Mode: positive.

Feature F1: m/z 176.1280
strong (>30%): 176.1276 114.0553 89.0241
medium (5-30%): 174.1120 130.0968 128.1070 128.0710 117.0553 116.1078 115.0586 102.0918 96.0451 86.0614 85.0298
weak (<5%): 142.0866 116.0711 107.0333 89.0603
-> Composition C8H18NO3+; not identified further. (p = 0.96). Retention time: 41 s.
Peak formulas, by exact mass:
  m/z 176.1276 C8H18NO3+ precursor
  m/z 128.1070 C7H14NO+
  m/z 128.0710 C6H10NO2+
  m/z 117.0553 C5H9O3+
  m/z 116.1078 C6H14NO+
  m/z 116.0711 C5H10NO2+
  m/z 114.0553 C5H8NO2+
  m/z 102.0918 C5H12NO+
  m/z 96.0451 C5H6NO+
  m/z 89.0603 C4H9O2+
  m/z 89.0241 C3H5O3+
Ranked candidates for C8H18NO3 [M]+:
  [(2R)-2-hydroxy-4-methoxy-4-oxobutyl]-trimethylazanium, COC(=O)CC(O)C[N+](C)(C)C: 18%
  COC(=O)C(O)CC[N+](C)(C)C (in silico): 3%
  none of these: 79%

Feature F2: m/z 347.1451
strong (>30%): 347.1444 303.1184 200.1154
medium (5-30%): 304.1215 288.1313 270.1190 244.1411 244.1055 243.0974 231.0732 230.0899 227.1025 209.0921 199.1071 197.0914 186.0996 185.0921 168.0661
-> Formula C14H22N2O8, ion [M+H]+. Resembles Porphyra-334 (COC1=C(NC(C(=O)O)C(C)O)CC(O)(CO)CC1=NCC(=O)O) but not peak for peak; possibly an isomer. Retention time: 41 s.
Peak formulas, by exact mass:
  m/z 347.1444 C14H23N2O8+ precursor
  m/z 303.1184 C12H19N2O7+
  m/z 288.1313 C12H20N2O6+•
  m/z 270.1190 C9H20NO8+
  m/z 244.1055 C10H16N2O5+•
  m/z 243.0974 C10H15N2O5+
  m/z 230.0899 C9H14N2O5+•
  m/z 227.1025 C10H15N2O4+
  m/z 209.0921 C10H13N2O3+
  m/z 199.1071 C9H15N2O3+
  m/z 197.0914 C9H13N2O3+
  m/z 185.0921 C8H13N2O3+

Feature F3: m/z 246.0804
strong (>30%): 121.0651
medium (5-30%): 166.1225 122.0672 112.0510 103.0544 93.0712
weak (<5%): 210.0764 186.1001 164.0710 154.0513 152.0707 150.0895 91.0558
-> Likely formula C10H15NO4S ([M+H]+, ion C10H16NO4S+). (p = 0.93). Retention time: 46 s.
Peak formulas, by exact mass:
  m/z 166.1225 C10H16NO+
  m/z 121.0651 C8H9O+
  m/z 103.0544 C8H7+
Ranked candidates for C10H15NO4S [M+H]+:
  CN(C)CCc1ccc(OS(=O)(=O)O)cc1 (in silico): 22%
  none of these: 78%

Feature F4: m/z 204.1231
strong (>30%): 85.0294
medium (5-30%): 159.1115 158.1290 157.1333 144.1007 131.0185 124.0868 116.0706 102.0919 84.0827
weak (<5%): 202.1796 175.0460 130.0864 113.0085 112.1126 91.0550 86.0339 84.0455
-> Composition C9H18NO4+; not identified further. (p = 1.00). Retention time: 54 s.
Peak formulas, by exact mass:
  m/z 116.0706 C5H10NO2+
  m/z 102.0919 C5H12NO+
  m/z 85.0294 C4H5O2+

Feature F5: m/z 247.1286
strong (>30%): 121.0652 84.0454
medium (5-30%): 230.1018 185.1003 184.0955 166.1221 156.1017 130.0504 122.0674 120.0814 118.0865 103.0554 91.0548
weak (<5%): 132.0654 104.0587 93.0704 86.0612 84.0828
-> Likely formula C10H18N2O5 ([M+H]+, ion C10H19N2O5+). (p = 0.97). Retention time: 78 s.
Peak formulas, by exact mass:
  m/z 230.1018 C10H16NO5+
  m/z 156.1017 C8H14NO2+
  m/z 130.0504 C5H8NO3+
  m/z 121.0652 C8H9O+
  m/z 120.0814 C8H10N+
  m/z 118.0865 C5H12NO2+
  m/z 93.0704 C7H9+
  m/z 91.0548 C7H7+
  m/z 84.0454 C4H6NO+
Ranked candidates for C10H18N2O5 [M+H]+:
  gamma-glutamylvaline, CC(C)C(NC(=O)CCC(N)C(=O)O)C(=O)O: 24%
  none of these: 76%

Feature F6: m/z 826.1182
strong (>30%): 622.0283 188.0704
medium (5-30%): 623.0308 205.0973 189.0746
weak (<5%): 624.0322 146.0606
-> Not annotated. Retention time: 162 s.

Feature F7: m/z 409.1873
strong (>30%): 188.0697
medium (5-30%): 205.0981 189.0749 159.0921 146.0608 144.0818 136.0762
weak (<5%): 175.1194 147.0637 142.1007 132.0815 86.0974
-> Composition C22H25N4O4+; not identified further. Class: Indoles and derivatives. (p = 0.99). Retention time: 165 s.
Peak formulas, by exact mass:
  m/z 205.0981 C11H13N2O2+
  m/z 188.0697 C9H8N4O+•
  m/z 175.1194 C6H15N4O2+
  m/z 159.0921 C10H11N2+
  m/z 146.0608 C9H8NO+
  m/z 144.0818 C10H10N+
  m/z 136.0762 C8H10NO+
Ranked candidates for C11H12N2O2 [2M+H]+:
  Tryptophan, NC(Cc1c[nH]c2ccccc12)C(=O)O: 30%
  none of these: 70%

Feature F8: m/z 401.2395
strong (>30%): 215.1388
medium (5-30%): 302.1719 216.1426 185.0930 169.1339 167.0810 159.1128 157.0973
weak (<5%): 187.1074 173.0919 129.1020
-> Likely formula C18H32N4O6 ([M+H]+, ion C18H33N4O6+). (p = 0.97). Retention time: 196 s.
Peak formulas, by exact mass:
  m/z 302.1719 C13H24N3O5+
  m/z 215.1388 C10H19N2O3+
  m/z 187.1074 C8H15N2O3+
  m/z 185.0930 C8H13N2O3+
  m/z 169.1339 C9H17N2O+
  m/z 167.0810 C8H11N2O2+
  m/z 159.1128 C7H15N2O2+
  m/z 157.0973 C7H13N2O2+
Ranked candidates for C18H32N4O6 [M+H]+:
  CC(C)C(N)C(=O)NC(CO)C(=O)N1CCCC1C(=O)NC(C(=O)O)C(C)C (in silico): 11%
  CC(C)C(NC(=O)C1CCCN1C(=O)C(NC(=O)C(N)CO)C(C)C)C(=O)O (in silico): 7%
  none of these: 82%

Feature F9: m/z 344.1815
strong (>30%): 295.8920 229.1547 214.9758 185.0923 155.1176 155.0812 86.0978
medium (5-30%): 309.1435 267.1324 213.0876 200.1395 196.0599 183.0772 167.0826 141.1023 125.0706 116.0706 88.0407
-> Likely formula C15H25N3O6 ([M+H]+, ion C15H26N3O6+). (p = 0.98). Retention time: 203 s.
Peak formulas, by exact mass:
  m/z 229.1547 C11H21N2O3+
  m/z 213.0876 C9H13N2O4+
  m/z 200.1395 C9H18N3O2+
  m/z 196.0599 C9H10NO4+
  m/z 185.0923 C8H13N2O3+
  m/z 183.0772 C8H11N2O3+
  m/z 167.0826 C8H11N2O2+
  m/z 155.1176 C8H15N2O+
  m/z 155.0812 C7H11N2O2+
  m/z 141.1023 C7H13N2O+
  m/z 125.0706 C6H9N2O+
  m/z 116.0706 C5H10NO2+
Ranked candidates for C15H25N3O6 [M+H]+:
  Asp-Pro-Ile, CCC(C)C(NC(=O)C1CCCN1C(=O)C(N)CC(=O)O)C(=O)O: 15%
  Asp-Pro-Leu, CC(C)CC(NC(=O)C1CCCN1C(=O)C(N)CC(=O)O)C(=O)O: 6%
  none of these: 79%

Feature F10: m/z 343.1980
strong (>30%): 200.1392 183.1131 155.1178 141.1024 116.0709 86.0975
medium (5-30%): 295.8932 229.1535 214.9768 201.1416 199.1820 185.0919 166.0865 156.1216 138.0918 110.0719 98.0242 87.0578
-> Likely formula C15H26N4O5 ([M+H]+, ion C15H27N4O5+). (p = 0.97). Retention time: 206 s.
Peak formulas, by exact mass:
  m/z 200.1392 C9H18N3O2+
  m/z 185.0919 C8H13N2O3+
  m/z 183.1131 C9H15N2O2+
  m/z 166.0865 C9H12NO2+
  m/z 155.1178 C8H15N2O+
  m/z 141.1024 C7H13N2O+
  m/z 138.0918 C8H12NO+
  m/z 116.0709 C5H10NO2+
  m/z 110.0719 C5H8N3+
  m/z 98.0242 C4H4NO2+
  m/z 86.0975 C5H12N+
Ranked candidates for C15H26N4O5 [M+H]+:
  Asn-Ile-Pro, CCC(C)C(NC(=O)C(N)CC(N)=O)C(=O)N1CCCC1C(=O)O: 15%
  Asn-Leu-Pro, CC(C)CC(NC(=O)C(N)CC(N)=O)C(=O)N1CCCC1C(=O)O: 3%
  none of these: 82%

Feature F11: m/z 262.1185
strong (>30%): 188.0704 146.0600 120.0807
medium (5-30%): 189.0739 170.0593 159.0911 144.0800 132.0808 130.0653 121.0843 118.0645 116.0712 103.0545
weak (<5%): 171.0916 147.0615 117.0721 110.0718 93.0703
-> Likely formula C13H15N3O3 ([M+H]+, ion C13H16N3O3+). (p = 0.94). Retention time: 208 s.
Peak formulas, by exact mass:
  m/z 188.0704 C11H10NO2+
  m/z 170.0593 C11H8NO+
  m/z 159.0911 C10H11N2+
  m/z 146.0600 C9H8NO+
  m/z 144.0800 C10H10N+
  m/z 132.0808 C9H10N+
  m/z 130.0653 C9H8N+
  m/z 120.0807 C8H10N+
  m/z 118.0645 C8H8N+
  m/z 116.0712 C5H10NO2+
  m/z 103.0545 C8H7+
  m/z 93.0703 C7H9+
Ranked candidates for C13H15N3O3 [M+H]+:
  Glycyl-tryptophan, NCC(=O)NC(Cc1c[nH]c2ccccc12)C(=O)O: 36%
  none of these: 64%

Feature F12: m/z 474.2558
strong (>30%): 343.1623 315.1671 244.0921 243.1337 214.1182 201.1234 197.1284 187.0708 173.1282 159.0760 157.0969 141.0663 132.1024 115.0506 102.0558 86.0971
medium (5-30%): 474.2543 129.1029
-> Likely formula C20H35N5O8 ([M+H]+, ion C20H36N5O8+). Class: Polypeptides. (p = 0.97). Retention time: 211 s.
Peak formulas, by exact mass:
  m/z 474.2543 C20H36N5O8+ precursor
  m/z 343.1623 C14H23N4O6+
  m/z 315.1671 C13H23N4O5+
  m/z 244.0921 C9H14N3O5+
  m/z 243.1337 C11H19N2O4+
  m/z 214.1182 C9H16N3O3+
  m/z 201.1234 C9H17N2O3+
  m/z 197.1284 C10H17N2O2+
  m/z 187.0708 C7H11N2O4+
  m/z 173.1282 C8H17N2O2+
  m/z 159.0760 C6H11N2O3+
  m/z 157.0969 C7H13N2O2+
  m/z 141.0663 C6H9N2O2+
  m/z 132.1024 C6H14NO2+
  m/z 129.1029 C6H13N2O+
  m/z 115.0506 C4H7N2O2+
  m/z 102.0558 C4H8NO2+
  m/z 86.0971 C5H12N+

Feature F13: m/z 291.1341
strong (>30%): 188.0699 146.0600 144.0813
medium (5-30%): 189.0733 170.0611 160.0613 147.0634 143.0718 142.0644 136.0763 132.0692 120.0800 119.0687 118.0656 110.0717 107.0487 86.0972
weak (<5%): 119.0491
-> Likely formula C15H18N2O4 ([M+H]+, ion C15H19N2O4+). (p = 0.91). Retention time: 213 s.
Peak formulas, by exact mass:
  m/z 188.0699 C11H10NO2+
  m/z 170.0611 C11H8NO+
  m/z 160.0613 C6H10NO4+
  m/z 146.0600 C9H8NO+
  m/z 144.0813 C10H10N+
  m/z 142.0644 C10H8N+
  m/z 136.0763 C8H10NO+
  m/z 120.0800 C8H10N+
  m/z 119.0491 C8H7O+
  m/z 118.0656 C8H8N+
  m/z 107.0487 C7H7O+
  m/z 86.0972 C5H12N+

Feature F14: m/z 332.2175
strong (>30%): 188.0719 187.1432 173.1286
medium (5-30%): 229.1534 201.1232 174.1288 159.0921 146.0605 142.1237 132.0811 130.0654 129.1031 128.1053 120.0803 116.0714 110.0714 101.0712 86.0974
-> Likely formula C15H29N3O5 ([M+H]+, ion C15H30N3O5+). (p = 0.94). Retention time: 215 s.
Peak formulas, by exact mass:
  m/z 201.1232 C9H17N2O3+
  m/z 174.1288 C12H16N+
  m/z 173.1286 C8H17N2O2+
  m/z 159.0921 C10H11N2+
  m/z 146.0605 C9H8NO+
  m/z 142.1237 C8H16NO+
  m/z 132.0811 C9H10N+
  m/z 130.0654 C9H8N+
  m/z 129.1031 C6H13N2O+
  m/z 120.0803 C8H10N+
  m/z 116.0714 C5H10NO2+
  m/z 110.0714 C5H8N3+
  m/z 101.0712 C4H9N2O+
  m/z 86.0974 C5H12N+
Ranked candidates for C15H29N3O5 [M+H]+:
  Thr-Val-Leu, CC(C)CC(NC(=O)C(NC(=O)C(N)C(C)O)C(C)C)C(=O)O: 12%
  Thr-Val-Ile, CCC(C)C(NC(=O)C(NC(=O)C(N)C(C)O)C(C)C)C(=O)O: 7%
  none of these: 81%

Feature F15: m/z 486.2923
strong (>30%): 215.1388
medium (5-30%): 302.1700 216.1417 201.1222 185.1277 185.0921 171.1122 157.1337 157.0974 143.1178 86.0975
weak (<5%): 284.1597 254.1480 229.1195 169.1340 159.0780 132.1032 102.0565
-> Likely formula C22H39N5O7 ([M+H]+, ion C22H40N5O7+). (p = 0.97). Retention time: 219 s.
Peak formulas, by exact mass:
  m/z 215.1388 C10H19N2O3+
  m/z 185.0921 C8H13N2O3+
  m/z 171.1122 C8H15N2O2+
  m/z 169.1340 C9H17N2O+
  m/z 157.1337 C8H17N2O+
  m/z 157.0974 C7H13N2O2+
  m/z 143.1178 C7H15N2O+
Ranked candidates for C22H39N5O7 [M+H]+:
  CC(C)CC(N)C(=O)NC(C)C(=O)NC(CO)C(=O)N1CCCC1C(=O)NC(C(=O)O)C(C)C (in silico): 9%
  CC(C)CC(NC(=O)C(C)N)C(=O)NC(CO)C(=O)N1CCCC1C(=O)NC(C(=O)O)C(C)C (in silico): 3%
  none of these: 88%

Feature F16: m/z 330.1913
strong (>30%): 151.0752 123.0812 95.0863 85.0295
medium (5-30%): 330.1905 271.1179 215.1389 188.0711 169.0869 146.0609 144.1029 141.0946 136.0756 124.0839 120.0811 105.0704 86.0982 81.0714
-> Lipid: CAR 9:2;O2 (C16H27NO6, [M+H]+). Retention time: 222 s.
Peak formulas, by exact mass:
  m/z 330.1905 C16H28NO6+ precursor
  m/z 271.1179 C13H19O6+
  m/z 169.0869 C9H13O3+
  m/z 151.0752 C9H11O2+
  m/z 146.0609 C9H8NO+
  m/z 144.1029 C7H14NO2+
  m/z 136.0756 C8H10NO+
  m/z 123.0812 C8H11O+
  m/z 120.0811 C8H10N+
  m/z 105.0704 C8H9+
  m/z 95.0863 C7H11+

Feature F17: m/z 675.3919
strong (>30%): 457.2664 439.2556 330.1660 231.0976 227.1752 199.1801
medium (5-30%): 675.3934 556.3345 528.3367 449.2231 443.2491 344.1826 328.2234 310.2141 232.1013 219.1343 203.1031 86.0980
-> Likely formula C30H54N6O11 ([M+H]+, ion C30H55N6O11+). (p = 0.97). Retention time: 226 s.
Peak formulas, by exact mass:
  m/z 675.3934 C30H55N6O11+ precursor
  m/z 556.3345 C26H46N5O8+
  m/z 457.2664 C21H37N4O7+
  m/z 344.1826 C15H26N3O6+
  m/z 330.1660 C14H24N3O6+
  m/z 328.2234 C16H30N3O4+
  m/z 310.2141 C18H30O4+•
  m/z 231.0976 C9H15N2O5+
  m/z 227.1752 C12H23N2O2+
  m/z 219.1343 C9H19N2O4+
  m/z 203.1031 C8H15N2O4+
  m/z 199.1801 C11H23N2O+

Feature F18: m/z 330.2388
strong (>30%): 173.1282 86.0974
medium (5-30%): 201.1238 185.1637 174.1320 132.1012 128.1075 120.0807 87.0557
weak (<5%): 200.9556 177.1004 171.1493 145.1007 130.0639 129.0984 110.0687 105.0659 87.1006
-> Likely formula C16H31N3O4 ([M+H]+, ion C16H32N3O4+). (p = 0.97). Retention time: 230 s.
Peak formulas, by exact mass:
  m/z 201.1238 C9H17N2O3+
  m/z 173.1282 C8H17N2O2+
  m/z 132.1012 C6H14NO2+
  m/z 128.1075 C7H14NO+
  m/z 120.0807 C8H10N+
  m/z 105.0659 C3H9N2O2+
  m/z 87.0557 C3H7N2O+
  m/z 86.0974 C5H12N+

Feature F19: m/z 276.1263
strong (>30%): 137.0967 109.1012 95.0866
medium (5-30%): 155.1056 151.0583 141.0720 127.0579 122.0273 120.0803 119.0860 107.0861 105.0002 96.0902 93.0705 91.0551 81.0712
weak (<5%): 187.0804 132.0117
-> Composition C12H22NO4S+; not identified further. Class: Carboxylic acids and derivatives. (p = 0.99). Retention time: 242 s.
Peak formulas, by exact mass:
  m/z 151.0583 C9H11S+
  m/z 137.0967 C9H13O+
  m/z 127.0579 C7H11S+
  m/z 122.0273 C3H8NO2S+
  m/z 120.0803 C8H10N+
  m/z 119.0860 C9H11+
  m/z 109.1012 C8H13+
  m/z 107.0861 C8H11+
  m/z 105.0002 C3H5O2S+
  m/z 95.0866 C7H11+
  m/z 93.0705 C7H9+
  m/z 91.0551 C7H7+

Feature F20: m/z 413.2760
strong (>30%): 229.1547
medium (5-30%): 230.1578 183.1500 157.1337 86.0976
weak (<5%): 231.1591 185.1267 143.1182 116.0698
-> Likely formula C20H36N4O5 ([M+H]+, ion C20H37N4O5+). (p = 0.97). Retention time: 243 s.
Peak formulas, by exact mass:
  m/z 229.1547 C11H21N2O3+
  m/z 183.1500 C10H19N2O+
  m/z 157.1337 C8H17N2O+
  m/z 143.1182 C7H15N2O+

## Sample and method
Organism or sample type: Kyphosus cinerascens
MS platform: maXis
Preparation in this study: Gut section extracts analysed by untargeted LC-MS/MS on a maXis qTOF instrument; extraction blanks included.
Treatment: wild diet
Material: gut (foregut or midgut)
Setting: wild-caught
Dataset: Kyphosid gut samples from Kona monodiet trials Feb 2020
Keywords: fish, seaweed, digestion, metabolomics
MassIVE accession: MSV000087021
